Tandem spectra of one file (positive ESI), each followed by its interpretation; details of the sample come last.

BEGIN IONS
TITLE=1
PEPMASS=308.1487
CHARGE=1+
55.055 27 C4H7+
83.086 70 C6H11+
122.064 5
123.045 9 C7H7O2+
126.092 100 C7H12NO+
127.095 6
140.107 9 C8H14NO+
165.056 26 C9H9O3+
189.841 5
217.121 6
245.118 6 C15H17O3+ loss of CH5NO2
263.129 12 C15H19O4+ loss of CH3NO
270.775 5
290.139 20 C16H20NO4+ loss of H2O
308.151 23 precursor
END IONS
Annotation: Ion formula C16H22NO5+; adduct and structure open. Eluted at 2.9 min.

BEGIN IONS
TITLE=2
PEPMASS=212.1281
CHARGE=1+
55.055 31 C4H7+
69.070 3
79.054 3
81.070 2
83.086 64 C6H11+
88.953 4
97.101 6 C7H13+
98.060 10 C5H8NO+
103.979 2
107.086 3
124.076 11 C7H10NO+ loss of C4H8O2
124.112 13 C8H14N+ loss of C3H4O3
125.079 3
126.091 100 C7H12NO+ loss of C4H6O2
138.091 27 C8H12NO+ loss of C3H6O2
138.128 14 C9H16N+ loss of C2H2O3
152.107 13 C9H14NO+ loss of C2H4O2
166.123 38 C10H16NO+ loss of CH2O2
194.118 58 C11H16NO2+ loss of H2O
195.121 4
212.128 53 precursor
END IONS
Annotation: Likely formula C11H17NO3 ([M+H]+, ion C11H18NO3+). Eluted at 3.2 min.

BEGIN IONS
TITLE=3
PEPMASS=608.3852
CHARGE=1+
73.065 2 C4H9O+
87.044 14 C4H7O2+
89.060 100 C4H9O2+
131.070 3
133.086 59 C6H13O3+
177.113 13 C8H17O4+
179.128 2 C8H19O4+
END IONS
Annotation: Level 3: C26H54O14 | [M+NH4]+ | HO-PEG13-OH or isomer | OCCOCCOCCOCCOCCOCCOCCOCCOCCOCCOCCOCCOCCO. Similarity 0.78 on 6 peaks. Eluted at 3.0 min.

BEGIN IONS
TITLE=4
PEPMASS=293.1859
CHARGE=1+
108.081 37 C7H10N+
126.091 7 C7H12NO+
150.092 18 C9H12NO+
168.102 100 C9H14NO2+
169.105 3
275.176 3
293.186 7 precursor
END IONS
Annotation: Ion formula C16H25N2O3+; adduct and structure open. Eluted at 3.2 min.

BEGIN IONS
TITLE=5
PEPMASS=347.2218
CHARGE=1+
67.964 6
78.004 6
93.070 6 C7H9+
95.086 13 C7H11+
105.070 11 C8H9+
107.086 8 C8H11+
109.102 8 C8H13+
117.070 10 C9H9+
131.086 9 C10H11+
143.086 10 C11H11+
145.101 10 C11H13+
253.196 9 C19H25+ loss of C2H6O4
254.904 6
257.189 9 C18H25O+ loss of C3H6O3
267.716 8
271.205 14 C19H27O+ loss of C2H4O3
278.079 7
283.206 12 C20H27O+ loss of CH2O2 + H2O
289.218 9 C19H29O2+ loss of C2H2O2
293.190 10 C21H25O+ loss of 3 H2O
304.116 26
311.200 50 C21H27O2+ loss of 2 H2O
312.203 7
329.212 46 C21H29O3+ loss of H2O
347.224 100 precursor
END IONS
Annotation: Ion formula C21H31O4+; adduct and structure open. Eluted at 3.0 min.
Possible structures for C21H32O5 [M+H-H2O]+ (probability): Tetrahydrocortisone, CC12CCC(O)CC1CCC1C2C(=O)CC2(C)C1CCC2(O)C(=O)CO, p=0.30 | 3a,11b,21-Trihydroxy-20-oxo-5b-pregnan-18-al, CC12CCC(O)CC1CCC1C2C(O)CC2(C=O)C(C(=O)CO)CCC12, p=0.05 | not listed, p=0.65

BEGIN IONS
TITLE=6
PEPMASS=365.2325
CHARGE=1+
81.070 22 C6H9+
105.070 17 C8H9+
107.086 21 C8H11+
131.086 25 C10H11+
133.102 9 C10H13+
135.117 17 C10H15+
145.102 27 C11H13+
147.117 10 C11H15+
155.086 9 C12H11+
157.102 25 C12H13+
159.117 20 C12H15+
173.130 19
183.117 17 C14H15+
194.081 19
195.084 9
209.133 8
239.180 24 C18H23+
251.180 28 C19H23+
257.190 27
265.195 23 C20H25+
283.205 17 C20H27O+ loss of CH6O4
289.216 20
293.190 17 C21H25O+ loss of H8O4
311.201 100 C21H27O2+ loss of 3 H2O
312.204 9
329.211 62 C21H29O3+ loss of 2 H2O
347.222 61 C21H31O4+ loss of H2O
365.232 71 precursor
END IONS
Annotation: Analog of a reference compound (CC(CCC(=O)O)C1CCC2C3C(=O)C(O)C4CC(O)CCC4(C)C3CCC12C); mass difference -42.0470, -C3H6. Ion C21H33O5+, neutral C21H32O5. Treat the relationship as a lead only. Eluted at 2.9 min.

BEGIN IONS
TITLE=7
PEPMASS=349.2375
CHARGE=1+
81.070 16 C6H9+
93.070 14 C7H9+
95.086 15 C7H11+
105.070 30 C8H9+
107.086 34 C8H11+
109.101 11 C8H13+
119.086 13 C9H11+
131.086 14 C10H11+
133.101 19 C10H13+
135.117 23 C10H15+
145.102 28 C11H13+
147.117 40 C11H15+
157.102 13 C12H13+
159.117 15 C12H15+
163.112 30 C11H15O+
171.117 10 C13H15+
177.127 22 C12H17O+
211.149 11
251.179 14 C19H23+ loss of C2H10O4
253.195 14 C19H25+ loss of C2H8O4
269.190 27 C19H25O+ loss of C2H8O3
277.195 10 C21H25+ loss of H8O4
295.205 23 C21H27O+ loss of 3 H2O
313.216 27 C21H29O2+ loss of 2 H2O
317.149 12
319.227 13 C20H31O3+ loss of CH2O
331.228 37 C21H31O3+ loss of H2O
349.238 100 precursor
END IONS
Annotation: Ion formula C21H33O4+; adduct and structure open. Eluted at 2.8 min.

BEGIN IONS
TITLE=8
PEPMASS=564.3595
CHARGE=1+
87.044 9 C4H7O2+
89.060 100 C4H9O2+ (piece *CCOCCO)
90.063 2
131.071 2 C6H11O3+
133.086 59 C6H13O3+ (piece *CCOCCOCCO)
177.112 13 C8H17O4+ (piece *CCOCCOCCOCCO)
547.331 2 C24H51O13+ loss of NH3
END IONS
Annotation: Putatively dodecaethylene glycol (C24H50O13, [M+NH4]+): OCCOCCOCCOCCOCCOCCOCCOCCOCCOCCOCCOCCO. Eluted at 3.0 min.

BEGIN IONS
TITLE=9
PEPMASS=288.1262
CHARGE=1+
56.050 3
74.006 2
86.006 3
87.027 3
88.022 3
88.039 2
90.977 14
95.086 9 C7H11+
114.037 2
126.092 3
132.937 2
138.090 3
160.043 4
164.071 5 C9H10NO2+
168.107 2
201.095 13 C10H17O2S+ loss of C3H5NO2
226.894 2
228.105 4
242.121 100 C12H20NO2S+ loss of CH2O2
242.144 4
244.289 2
288.127 35 precursor
END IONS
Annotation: Ion formula C13H22NO4S+; adduct and structure open. Likely class: Carboxylic acids and derivatives. Eluted at 3.1 min.

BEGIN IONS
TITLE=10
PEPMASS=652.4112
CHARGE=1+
87.044 13 C4H7O2+
89.060 100 C4H9O2+
106.855 2
131.070 3 C6H11O3+
133.086 54 C6H13O3+
169.028 3
175.097 2 C8H15O4+
177.112 18 C8H17O4+
505.130 2
END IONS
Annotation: Formula C28H58O15, ion [M+NH4]+. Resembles HO-PEG14-OH (OCCOCCOCCOCCOCCOCCOCCOCCOCCOCCOCCOCCOCCOCCO) but not peak for peak; possibly an isomer. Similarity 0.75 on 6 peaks. Eluted at 3.1 min.

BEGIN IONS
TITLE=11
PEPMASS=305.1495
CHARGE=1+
69.955 3
90.976 4
136.076 26 C8H10NO+
138.091 3
152.071 12 C8H10NO2+
164.071 100 C9H10NO2+
180.102 25 C10H14NO2+
182.081 18 C9H12NO3+
187.148 4
284.082 4
305.147 4 precursor
END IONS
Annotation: Ion formula C16H21N2O4+; adduct and structure open. Eluted at 2.9 min.

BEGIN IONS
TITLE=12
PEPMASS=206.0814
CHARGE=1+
58.921 5
64.058 6
116.053 9
118.065 76 C8H8N+ (piece *c1c[nH]c2ccccc12)
130.065 51 C9H8N+ indolylmethyl (quinolinium)
132.081 9 C9H10N+ (piece *Cc1c[nH]c2ccccc12)
144.081 9 C10H10N+ loss of CH2O3
146.060 46 C9H8NO+ loss of C2H4O2
152.969 6
159.117 5
160.076 76 C10H10NO+ loss of CH2O2
170.060 41 C11H8NO+ loss of 2 H2O
170.877 7
188.071 87 C11H10NO2+ loss of H2O
196.113 5
206.082 100 precursor
END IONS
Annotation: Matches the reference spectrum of Indolelactic acid. Formula C11H11NO3, ion [M+H]+, structure O=C(O)C(O)Cc1c[nH]c2ccccc12. (Indoles and derivatives). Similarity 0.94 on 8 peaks. Eluted at 2.8 min.

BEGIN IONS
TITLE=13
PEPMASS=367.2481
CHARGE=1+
81.070 34 C6H9+
90.977 9
93.070 12 C7H9+
95.086 24 C7H11+
105.070 47 C8H9+
107.086 42 C8H11+
109.101 31 C8H13+
119.086 28 C9H11+
121.102 22 C9H13+
131.086 18 C10H11+
133.101 12 C10H13+
135.117 10 C10H15+
145.101 28 C11H13+
147.117 100 C11H15+
149.097 10 C10H13O+
157.102 20 C12H13+
159.118 10 C12H15+
169.101 9 C13H13+
197.132 10 C15H17+
207.117 19
251.180 11 C19H23+
253.195 28 C19H25+
269.190 26 C19H25O+ loss of C2H10O4
295.206 12 C21H27O+ loss of H8O4
313.216 33 C21H29O2+ loss of 3 H2O
331.227 89 C21H31O3+ loss of 2 H2O
349.238 60 C21H33O4+ loss of H2O
367.247 28 precursor
END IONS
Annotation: Likely formula C21H34O5 ([M+H]+, ion C21H35O5+). Eluted at 2.8 min.
Possible structures for C21H34O5 [M+H]+ (probability): Cortolone, CC12CCC(O)CC1CCC1C2C(=O)CC2(C)C1CCC2(O)C(O)CO, p=0.08 | CC(O)C1(O)CCC2C3CCC4CC(O)CC(O)C4(C)C3C(=O)CC21C (in silico), p=0.04 | not listed, p=0.88

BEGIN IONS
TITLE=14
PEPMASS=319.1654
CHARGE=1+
58.042 4
73.029 12 C3H5O2+
80.055 5
89.060 40
102.068 5
124.075 23 C7H10NO+
126.022 23
130.066 4 C9H8N+
133.086 19
148.076 3 C9H10NO+
150.092 21 C9H12NO+
177.127 5 C12H17O+
178.087 19 C10H12NO2+
195.089 18 C10H13NO3+•
196.097 5 C10H14NO3+
199.229 3
246.136 5 C14H18N2O2+•
257.165 24 C16H21N2O+ loss of CH2O3
273.158 4
283.145 4 C17H19N2O2+ loss of 2 H2O
291.170 4 C16H23N2O3+ loss of CO
301.154 35 C17H21N2O3+ loss of H2O
319.165 100 precursor
END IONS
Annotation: Best ion formula, uncertain: C17H23N2O4+. Eluted at 3.1 min.

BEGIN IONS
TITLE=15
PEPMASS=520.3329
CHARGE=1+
87.044 9 C4H7O2+
89.060 100 C4H9O2+ (piece *CCOCCO)
131.071 3 C6H11O3+
133.086 59 C6H13O3+ (piece *CCOCCOCCO)
177.112 16 C8H17O4+ (piece *CCOCCOCCOCCO)
503.305 3 C22H47O12+ loss of NH3
END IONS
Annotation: C22H46O12, seen as [M+NH4]+. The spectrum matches undecaethylene glycol, O(CCOCCOCCOCCO)CCOCCOCCOCCOCCOCCOCCO (MSI level 2). Compound class: Organic oxygen compounds > Organooxygen compounds. Eluted at 2.9 min.

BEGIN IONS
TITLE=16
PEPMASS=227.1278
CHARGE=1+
55.055 22 C4H7+
67.055 7 C5H7+
69.070 5 C5H9+
79.055 7 C6H7+
81.070 9 C6H9+
83.086 6 C6H11+
86.096 17
86.904 5
90.977 5
93.070 5 C7H9+
97.029 10 C5H5O2+
97.065 6 C6H9O+
97.101 42 C7H13+
107.085 9 C8H11+
125.096 49 C8H13O+
126.056 5
135.044 8
139.039 47 C7H7O3+ loss of C5H12O
139.076 7 C8H11O2+ loss of C4H8O2
153.092 6 C9H13O2+ loss of C3H6O2
157.086 10 C8H13O3+ loss of C4H6O
167.071 5 C9H11O3+ loss of C3H8O
171.102 8 C9H15O3+ loss of C3H4O
189.112 28 C9H17O4+ loss of C3H2
191.105 5
194.118 18
209.117 81 C12H17O3+ loss of H2O
227.128 100 precursor
END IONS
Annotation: Best formula C12H18O4 as [M+H]+; not identified further. Eluted at 3.1 min.

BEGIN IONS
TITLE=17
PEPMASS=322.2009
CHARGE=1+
55.055 6 C4H7+
60.917 3
75.981 3
83.049 5 C5H7O+
83.085 5 C6H11+
101.060 15 C5H9O2+
109.935 4
138.092 5 C8H12NO+
196.097 5 C10H14NO3+
204.139 47 C13H18NO+
208.147 4
222.149 30 C13H20NO2+
322.202 100 precursor
END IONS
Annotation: Ion formula C18H28NO4+; adduct and structure open. Eluted at 2.8 min.

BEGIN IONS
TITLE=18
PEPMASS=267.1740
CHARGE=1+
64.001 4
149.899 5
207.117 26 C16H15+ loss of C3H8O
221.134 9 C17H17+ loss of C2H6O
249.165 42 C19H21+ loss of H2O
267.174 100 precursor
END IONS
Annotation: Ion formula C19H23O+; adduct and structure open. Eluted at 2.9 min.

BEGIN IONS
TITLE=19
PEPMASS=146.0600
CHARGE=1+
72.081 8
91.054 6 C7H7+ loss of C2HNO
118.065 100 C8H8N+ loss of CO
119.069 6
122.019 16
123.964 11
124.015 5
128.951 6
146.060 36 precursor
END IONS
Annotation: Ion formula C9H8NO+; adduct and structure open. Likely class: Indoles and derivatives. Eluted at 3.0 min.

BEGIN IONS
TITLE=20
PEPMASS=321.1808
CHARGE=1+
55.055 7 C4H7+
83.086 17 C6H11+
108.081 4 C7H10N+
126.091 34 C7H12NO+
136.076 3
150.091 3
178.086 21 C10H12NO2+
196.097 100 C10H14NO3+
197.100 5
261.160 3
303.170 3
321.181 61 precursor
END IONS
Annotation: Best ion formula, uncertain: C17H25N2O4+. Eluted at 3.1 min.

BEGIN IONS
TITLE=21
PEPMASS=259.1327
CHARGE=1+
86.097 6
186.104 100 C13H14O+•
187.108 7
199.112 21 C14H15O+ loss of C2H4O2
213.127 3
244.109 11 C15H16O3+•
259.133 43 precursor
END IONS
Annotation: Ion formula C16H19O3+; adduct and structure open. Eluted at 3.1 min.

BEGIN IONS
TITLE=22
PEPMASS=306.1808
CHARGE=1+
83.086 5 C6H11+
138.092 22 C8H12NO+
149.072 10 C8H9N2O+
164.071 9 C9H10NO2+
167.082 18 C8H11N2O2+
180.102 18 C10H14NO2+
232.121 10 C13H16N2O2+•
237.901 5
289.154 26 C16H21N2O3+ loss of NH3
306.181 100 precursor
END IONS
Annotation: Best ion formula, uncertain: C16H24N3O3+. Eluted at 2.9 min.

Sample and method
Species: Rattus norvegicus
Acquired on: Q Exactive
Preparation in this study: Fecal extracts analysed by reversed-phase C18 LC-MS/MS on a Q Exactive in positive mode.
Treatment: control diet
Material: feces
Setting: normal light-dark cycle
Data set: ONR Primary - Rat - fecal
